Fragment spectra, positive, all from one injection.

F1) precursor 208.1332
strong (>30%): 91.055 [C7H7+ (C5H11NO2 lost)] 208.133 [C12H18NO2+ (precursor)]
medium (5-30%): 87.045 [C4H7O2+ (C8H11N lost)] 92.058 103.039 116.071 [C5H10NO2+ (C7H8 lost)] 122.097 [C8H12N+ (C4H6O2 lost)] 149.023 149.060 [C9H9O2+ (C3H9N lost)] 149.096 163.096 174.055 177.054
weak (<5%): 81.070 83.050 89.060 93.070 95.049 [C6H7O+ (C6H11NO lost)] 99.044 103.076 107.086 109.065 [C7H9O+ (C5H9NO lost)] 121.065 [C8H9O+ (C4H9NO lost)] 121.101 123.080 124.076 133.101 135.080 146.060 151.075 162.091 163.075 167.069 190.086 191.071 192.101
What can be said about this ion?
Ion formula C12H18NO2+; adduct and structure open. It comes off at 0.7 min.

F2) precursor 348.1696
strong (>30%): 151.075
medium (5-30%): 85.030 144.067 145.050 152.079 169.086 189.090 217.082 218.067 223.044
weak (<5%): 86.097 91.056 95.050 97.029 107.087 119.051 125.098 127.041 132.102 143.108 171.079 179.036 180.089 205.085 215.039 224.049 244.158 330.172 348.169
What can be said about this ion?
Unknown. It comes off at 1.0 min.

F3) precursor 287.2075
strong (>30%): 182.154 [C11H20NO+ (C2H7N3O2 lost)] 287.207 [C13H27N4O3+ (precursor)]
medium (5-30%): 112.087 [C5H10N3+ (C8H17NO3 lost)] 114.103 [C5H12N3+ (C8H15NO3 lost)] 116.072 130.097 [C5H12N3O+ (C8H15NO2 lost)] 135.044 [C8H7O2+ (C5H20N4O lost)] 158.093 [C6H12N3O2+ (C7H15NO lost)] 183.157 184.170 [C11H22NO+ (C2H5N3O2 lost)] 228.159 [C12H22NO3+ (CH5N3 lost)] 230.082 252.170 [C13H22N3O2+ (H2O + NH3 lost)] 270.181 [C13H24N3O3+ (NH3 lost)] 271.123
weak (<5%): 87.080 [C5H11O+] 95.050 97.066 98.062 99.045 [C5H7O2+ (C8H20N4O lost)] 103.041 104.109 111.046 114.093 123.046 127.039 [C6H7O3+ (C7H20N4 lost)] 139.041 143.120 149.098 185.176 189.129 208.183 212.074 226.194 229.166 [C10H21N4O2+ (C3H6O lost)] 243.219 [C12H27N4O+ (CO2 lost)]
Identity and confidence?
Tentative composition C13H27N4O3+. It comes off at 1.1 min.

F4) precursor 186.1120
strong (>30%): 123.081 151.075 [C9H11O2+ (H2O + NH3 lost)]
medium (5-30%): 79.055 [C6H7+ (C3H9NO3 lost)] 81.070 [C6H9+ (C3H7NO3 lost)] 85.065 [C5H9O+ (C4H7NO2 lost)] 88.022 95.086 [C7H11+ (C2H5NO3 lost)] 97.065 [C6H9O+ (C3H7NO2 lost)] 99.081 [C6H11O+ (C3H5NO2 lost)] 105.070 [C8H9+ (CH7NO3 lost)] 107.086 [C8H11+ (CH5NO3 lost)] 109.065 [C7H9O+ (C2H7NO2 lost)] 111.081 [C7H11O+ (C2H5NO2 lost)] 124.084 125.060 [C7H9O2+ (C2H7NO lost)] 125.096 127.076 [C7H11O2+ (C2H5NO lost)] 133.065 [C9H9O+ (2 H2O + NH3 lost)] 140.070 [C7H10NO2+ (C2H6O lost)] 141.091 [C8H13O2+ (CH3NO lost)] 146.060 152.079 163.940 167.107 168.104 169.088 181.950 186.115
weak (<5%): 85.029 [C4H5O2+ (C5H11NO lost)] 91.055 [C7H7+ (C2H9NO3 lost)] 93.070 [C7H9+ (C2H7NO3 lost)] 98.061 99.044 105.935 141.055 169.106
Which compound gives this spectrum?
Ion formula C9H16NO3+; adduct and structure open. It comes off at 1.2 min.

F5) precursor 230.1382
strong (>30%): 111.081 [C7H11O+ (C4H9NO3 lost)] 123.081 151.075 [C9H11O2+ (C2H9NO2 lost)] 194.120 212.128 [C11H18NO3+ (H2O lost)] 230.142
medium (5-30%): 79.056 81.070 [C6H9+ (C5H11NO4 lost)] 85.066 86.097 93.071 95.050 [C6H7O+ (C5H13NO3 lost)] 95.086 [C7H11+ (C4H9NO4 lost)] 97.066 99.045 [C5H7O2+ (C6H13NO2 lost)] 105.070 [C8H9+ (C3H11NO4 lost)] 107.087 109.065 [C7H9O+ (C4H11NO3 lost)] 111.046 113.061 116.071 121.103 125.060 [C7H9O2+ (C4H11NO2 lost)] 125.097 132.104 139.113 141.093 167.070 [C9H11O3+ (C2H9NO lost)] 167.106 [C10H15O2+ (CH5NO2 lost)] 168.104 169.088 186.112 [C9H16NO3+ (C2H4O lost)] 195.104 197.084 213.114 213.134
What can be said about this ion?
Ion formula C11H20NO4+; adduct and structure open. It comes off at 1.2 min.

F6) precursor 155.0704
strong (>30%): 81.070 [C6H9+ (C2H2O3 lost)] 95.050 [C6H7O+ (C2H4O2 lost)] 95.086 97.065 [C6H9O+ (C2H2O2 lost)] 99.044 [C5H7O2+ (C3H4O lost)] 109.065 [C7H9O+ (CH2O2 lost)] 111.044 [C6H7O2+ (C2H4O lost)] 113.964 137.060 [C8H9O2+ (H2O lost)] 155.070 [C8H11O3+ (precursor)]
medium (5-30%): 79.055 [C6H7+ (C2H4O3 lost)] 82.074 83.050 [C5H7O+ (C3H4O2 lost)] 85.029 [C4H5O2+ (C4H6O lost)] 85.065 [C5H9O+ (C3H2O2 lost)] 90.948 91.055 [C7H7+ (CH2O2 + H2O lost)] 93.070 [C7H9+ (CH2O3 lost)] 96.053 109.101 110.068 111.081 [C7H11O+ (CO2 lost)] 112.048 112.112 113.060 [C6H9O2+ (C2H2O lost)] 119.049 [C8H7O+ (2 H2O lost)] 121.065 123.044 [C7H7O2+ (CH4O lost)] 127.075 [C7H11O2+ (CO lost)] 128.143 129.055 [C6H9O3+ (C2H2 lost)] 131.974 137.096 139.075
weak (<5%): 83.086 [C6H11+ (C2O3 lost)] 99.008 [C4H3O3+ (C4H8 lost)]
Best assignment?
Ion formula C8H11O3+; adduct and structure open. It comes off at 1.4 min.

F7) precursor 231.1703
strong (>30%): 196.133 [C11H18NO2+ (H2O + NH3 lost)] 214.144 [C11H20NO3+ (NH3 lost)]
medium (5-30%): 107.086 [C8H11+ (C3H12N2O3 lost)] 124.112 [C8H14N+ (C3H9NO3 lost)] 125.096 153.091 [C9H13O2+ (C2H10N2O lost)] 170.117 [C9H16NO2+ (C2H7NO lost)] 197.136 213.160 [C11H21N2O2+ (H2O lost)] 215.147 231.170 [C11H23N2O3+ (precursor)]
weak (<5%): 79.055 81.070 95.049 95.086 97.102 99.044 [C5H7O2+ (C6H16N2O lost)] 109.065 111.081 [C7H11O+ (C4H12N2O2 lost)] 135.080 142.122 152.106 154.086 167.107 171.121 195.101 197.117
What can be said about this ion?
Ion C11H23N2O3+, likely [M+H]+ of C11H22N2O3; structure open. It comes off at 1.5 min.
Candidates for C11H22N2O3 [M+H]+, with the chance of each: N'-(2-hydroxyethyl)nonanediamide, NC(=O)CCCCCCCC(=O)NCCO 0.52; something else 0.48

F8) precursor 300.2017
strong (>30%): 89.060 [C4H9O2+] 133.086 [C6H13O3+ (C6H17NO4 lost)] 283.175 [C12H27O7+ (NH3 lost)]
medium (5-30%): 90.063 134.089 177.112 198.149 [C11H20NO2+ (CH10O5 lost)] 284.178
weak (<5%): 100.076 107.071 112.076 116.071 141.091 178.115 195.123 [C8H19O5+ (C4H11NO2 lost)] 199.152 239.148
Identity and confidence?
Ion formula C12H30NO7+; adduct and structure open. Class: Organooxygen compounds. It comes off at 1.6 min.

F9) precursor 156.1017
strong (>30%): 83.086 [C6H11+ (C2H3NO2 lost)] 111.081 [C7H11O+ (CH3NO lost)] 128.107 [C7H14NO+ (CO lost)] 139.075 [C8H11O2+ (NH3 lost)]
medium (5-30%): 79.055 [C6H7+ (C2H7NO2 lost)] 84.089 85.102 [C6H13+ (C2HNO2 lost)] 86.097 [C5H12N+ (C3H2O2 lost)] 93.070 [C7H9+ (CH5NO2 lost)] 95.050 [C6H7O+ (C2H7NO lost)] 95.086 [C7H11+ (CH3NO2 lost)] 97.008 97.065 [C6H9O+ (C2H5NO lost)] 99.044 [C5H7O2+ (C3H7N lost)] 106.992 110.097 [C7H12N+ (CH2O2 lost)] 112.084 121.065 [C8H9O+ (H2O + NH3 lost)] 125.003 138.091 [C8H12NO+ (H2O lost)] 140.079 156.102 [C8H14NO2+ (precursor)]
weak (<5%): 81.070 85.065 86.061 91.055 94.074 96.089 98.068 103.055 109.065 109.101 129.091 [C7H13O2+ (HCN lost)] 129.111 137.096 140.047
Identity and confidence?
Ion formula C8H14NO2+; adduct and structure open. It comes off at 1.6 min.

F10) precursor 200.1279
strong (>30%): 182.117 [C10H16NO2+ (H2O lost)] 200.128 [C10H18NO3+ (precursor)]
medium (5-30%): 81.070 [C6H9+ (C4H9NO3 lost)] 93.070 [C7H9+ (C3H9NO3 lost)] 95.049 [C6H7O+ (C4H11NO2 lost)] 95.086 [C7H11+ (C3H7NO3 lost)] 97.065 [C6H9O+ (C4H9NO2 lost)] 99.044 [C5H7O2+ (C5H11NO lost)] 110.097 111.081 [C7H11O+ (C3H7NO2 lost)] 123.081 127.075 [C7H11O2+ (C3H7NO lost)] 137.096 [C9H13O+ (CH5NO2 lost)] 141.091 [C8H13O2+ (C2H5NO lost)] 155.106 [C9H15O2+ (CH3NO lost)] 156.138 [C9H18NO+ (CO2 lost)] 165.091 [C10H13O2+ (H2O + NH3 lost)] 183.101 [C10H15O3+ (NH3 lost)] 183.121
weak (<5%): 83.086 85.065 101.060 107.086 109.065 [C7H9O+ (C3H9NO2 lost)] 109.101 [C8H13+ (C2H5NO3 lost)] 119.086 [C9H11+ (CH7NO3 lost)] 125.060 [C7H9O2+ (C3H9NO lost)] 139.075 [C8H11O2+ (C2H7NO lost)] 140.046 147.080 153.091 154.122 156.101 169.049 181.086 184.133
Identity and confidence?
Ion formula C10H18NO3+; adduct and structure open. It comes off at 1.7 min.

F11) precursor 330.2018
strong (>30%): 116.071 [C5H10NO2+] 200.103 [C8H14N3O3+ (C7H14O2 lost)] 330.201 [C15H28N3O5+ (precursor)]
medium (5-30%): 85.040 [C3H5N2O+] 137.071 [C7H9N2O+ (C8H19NO4 lost)] 154.123 [C9H16NO+ (C6H12N2O4 lost)] 155.106 [C9H15O2+ (C6H13N3O3 lost)] 182.092 [C8H12N3O2+ (C7H16O3 lost)] 197.128 [C10H17N2O2+ (C5H11NO3 lost)] 201.106 215.139 [C10H19N2O3+ (C5H9NO2 lost)] 249.160 [C14H21N2O2+ (CH7NO3 lost)] 308.006 312.191 [C15H26N3O4+ (H2O lost)]
weak (<5%): 95.050 95.086 [C7H11+] 99.044 99.055 107.050 109.065 111.080 113.071 117.074 149.060 [C9H9O2+ (C6H19N3O3 lost)] 159.076 165.066 183.076 183.097 185.080 186.112 [C9H16NO3+ (C6H12N2O2 lost)] 197.080 216.142 267.169 284.990 294.179 313.198
Identity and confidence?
Ion C15H28N3O5+; neutral C15H27N3O5, RDBE 4; structure open. It comes off at 1.9 min.

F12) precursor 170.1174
strong (>30%): 79.055 [C6H7+ (C3H9NO2 lost)] 83.086 [C6H11+ (C3H5NO2 lost)] 97.102 [C7H13+ (C2H3NO2 lost)] 107.086 [C8H11+ (CH5NO2 lost)] 124.112 [C8H14N+ (CH2O2 lost)] 125.096 135.080 142.122 [C8H16NO+ (CO lost)] 170.117 [C9H16NO2+ (precursor)]
medium (5-30%): 81.070 [C6H9+ (C3H7NO2 lost)] 86.060 [C4H8NO+ (C5H8O lost)] 93.070 [C7H9+ (C2H7NO2 lost)] 98.105 99.008 100.076 [C5H10NO+ (C4H6O lost)] 100.112 [C6H14N+ (C3H2O2 lost)] 108.089 109.101 [C8H13+ (CH3NO2 lost)] 111.081 [C7H11O+ (C2H5NO lost)] 126.099 136.084 152.107 [C9H14NO+ (H2O lost)] 153.091 [C9H13O2+ (NH3 lost)]
weak (<5%): 80.058 82.066 83.050 84.089 89.071 91.055 95.049 95.086 109.065 111.044 117.070 [C9H9+ (2 H2O + NH3 lost)] 143.126 154.094
Annotation?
Ion formula C9H16NO2+; adduct and structure open. It comes off at 2.2 min.

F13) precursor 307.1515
strong (>30%): 307.151 [C15H24NaO5+ (precursor)]
medium (5-30%): 99.044 [C5H7O2+] 109.065 [C7H9O+ (C8H15NaO4 lost)] 123.081 167.068 [C7H12NaO3+ (C8H12O2 lost)] 181.049 [C9H9O4+ (C6H15NaO lost)] 249.110 [C12H18NaO4+ (C3H6O lost)] 289.141 [C15H22NaO4+ (H2O lost)]
weak (<5%): 81.070 [C6H9+] 85.029 [C4H5O2+] 85.065 [C5H9O+] 93.070 [C7H9+] 95.050 [C6H7O+] 95.086 [C7H11+] 97.065 [C6H9O+] 103.039 [C4H7O3+] 107.086 [C8H11+] 109.029 [C6H5O2+ (C9H19NaO3 lost)] 119.086 [C9H11+ (C6H13NaO5 lost)] 121.101 125.096 127.039 [C6H7O3+ (C9H17NaO2 lost)] 127.075 [C7H11O2+ (C8H13NaO3 lost)] 133.101 [C10H13+ (C5H11NaO5 lost)] 135.080 137.096 [C9H13O+ (C6H11NaO4 lost)] 141.091 [C8H13O2+ (C7H11NaO3 lost)] 145.101 [C11H13+ (C4H11NaO5 lost)] 149.096 151.075 [C9H11O2+ (C6H13NaO3 lost)] 153.091 [C9H13O2+ (C6H11NaO3 lost)] 161.096 [C11H13O+ (C4H11NaO4 lost)] 163.112 [C11H15O+ (C4H9NaO4 lost)] 165.091 [C10H13O2+ (C5H11NaO3 lost)] 291.158 291.195
What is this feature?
Ion C15H24NaO5+, likely [M+Na]+ of C15H24O5; structure open. It comes off at 2.5 min.

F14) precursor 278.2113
strong (>30%): 91.055 [C7H7+ (C10H21NO2 lost)] 278.211 [C17H28NO2+ (precursor)]
medium (5-30%): 125.096 186.149 [C10H20NO2+ (C7H8 lost)] 189.112 227.128 245.138
weak (<5%): 81.070 83.086 92.058 93.070 95.050 95.086 97.102 [C7H13+ (C10H15NO2 lost)] 99.044 107.086 [C8H11+ (C9H17NO2 lost)] 109.065 111.081 113.060 121.101 123.081 133.101 135.080 137.096 149.023 153.091 171.101 180.102 [C10H14NO2+ (C7H14 lost)] 187.152 192.138 225.092 234.135 237.091 261.149
Best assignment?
Ion C17H28NO2+, likely [M]+ of C17H28NO2; structure open. It comes off at 2.6 min.
Candidates for C17H28NO2 [M]+, with the chance of each: C[N+](C)(CCCCCCCC(=O)O)Cc1ccccc1 (in silico) 0.20; something else 0.80

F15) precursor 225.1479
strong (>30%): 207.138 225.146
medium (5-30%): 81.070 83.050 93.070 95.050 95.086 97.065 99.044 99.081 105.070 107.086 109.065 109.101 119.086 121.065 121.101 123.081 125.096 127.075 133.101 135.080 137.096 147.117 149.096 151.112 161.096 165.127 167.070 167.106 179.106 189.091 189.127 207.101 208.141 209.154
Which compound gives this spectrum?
No confident match or formula. It comes off at 2.8 min.

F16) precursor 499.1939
strong (>30%): 499.193 [C25H32NaO9+ (precursor)]
medium (5-30%): 151.039 [C8H7O3+] 152.042 181.049 [C9H9O4+]
weak (<5%): 81.035 93.071 95.050 [C6H7O+] 95.086 [C7H11+] 97.066 99.044 [C5H7O2+] 107.087 109.030 109.066 111.046 111.082 121.066 123.044 [C7H7O2+] 123.081 125.061 125.098 137.060 [C8H9O2+] 139.039 [C7H7O3+] 147.046 149.098 153.046 153.056 153.093 161.062 165.091 [C10H13O2+] 167.072 182.053 183.104 185.081 [C9H13O4+] 193.086 [C11H13O3+] 233.079 [C11H14NaO4+] 271.097 [C16H15O4+]
Which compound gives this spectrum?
Ion C25H32NaO9+, likely [M+Na]+ of C25H32O9; structure open. This ion alone may not settle the call. It comes off at 3.0 min.

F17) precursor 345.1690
strong (>30%): 137.060 [C8H9O2+] 163.075 [C10H11O2+ (C10H14O3 lost)]
medium (5-30%): 99.044 [C5H7O2+] 105.070 [C8H9+] 107.049 [C7H7O+] 127.075 [C7H11O2+] 131.049 [C9H7O+] 133.065 [C9H9O+] 135.080 138.063 140.070 151.075 [C9H11O2+ (C11H14O3 lost)] 153.091 [C9H13O2+ (C11H12O3 lost)] 158.081 164.079 181.049 [C9H9O4+ (C11H16O lost)] 182.053 275.200 293.210
weak (<5%): 81.070 93.070 103.055 [C8H7+] 107.086 [C8H11+] 109.065 121.065 123.081 125.096 127.112 130.123 143.107 [C8H15O2+] 149.096 155.106 [C9H15O2+ (C11H10O3 lost)] 175.075 183.054 193.159 [C13H21O+ (C7H4O4 lost)] 311.221
What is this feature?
Ion formula C20H25O5+; adduct and structure open. It comes off at 3.0 min.

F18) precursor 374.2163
strong (>30%): 182.118 [C10H16NO2+ (C8H16O5 lost)] 196.133 [C11H18NO2+ (C7H14O5 lost)] 200.128 [C10H18NO3+ (C8H14O4 lost)] 214.144 [C11H20NO3+ (C7H12O4 lost)]
medium (5-30%): 93.070 [C7H9+] 95.050 [C6H7O+] 95.086 [C7H11+] 99.044 [C5H7O2+] 107.086 [C8H11+] 109.065 [C7H9O+] 111.081 [C7H11O+] 123.081 125.096 135.081 137.060 [C8H9O2+] 149.096 153.091 [C9H13O2+] 160.097 [C7H14NO3+] 183.120 186.113 [C9H16NO3+ (C9H16O4 lost)] 201.112 [C10H17O4+ (C8H15NO3 lost)] 201.131 215.147 218.139 [C10H20NO4+ (C8H12O3 lost)] 270.207 [C15H28NO3+ (C3H4O4 lost)] 272.222 [C15H30NO3+ (C3H2O4 lost)] 356.206 [C18H30NO6+ (H2O lost)]
weak (<5%): 81.070 [C6H9+] 85.065 [C5H9O+] 97.065 [C6H9O+] 109.101 [C8H13+] 127.075 [C7H11O2+] 155.107 [C9H15O2+] 167.107 [C10H15O2+] 197.136 232.154 [C11H22NO4+ (C7H10O3 lost)]
Best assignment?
Tentative composition C18H32NO7+. It comes off at 3.2 min.

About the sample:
Source given for the study: drinking fountain
Instrument: Q Exactive
Preparation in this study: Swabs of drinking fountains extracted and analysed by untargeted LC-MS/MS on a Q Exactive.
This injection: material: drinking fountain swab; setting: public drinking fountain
Study: Wide MS Course Human Habitat Group 5
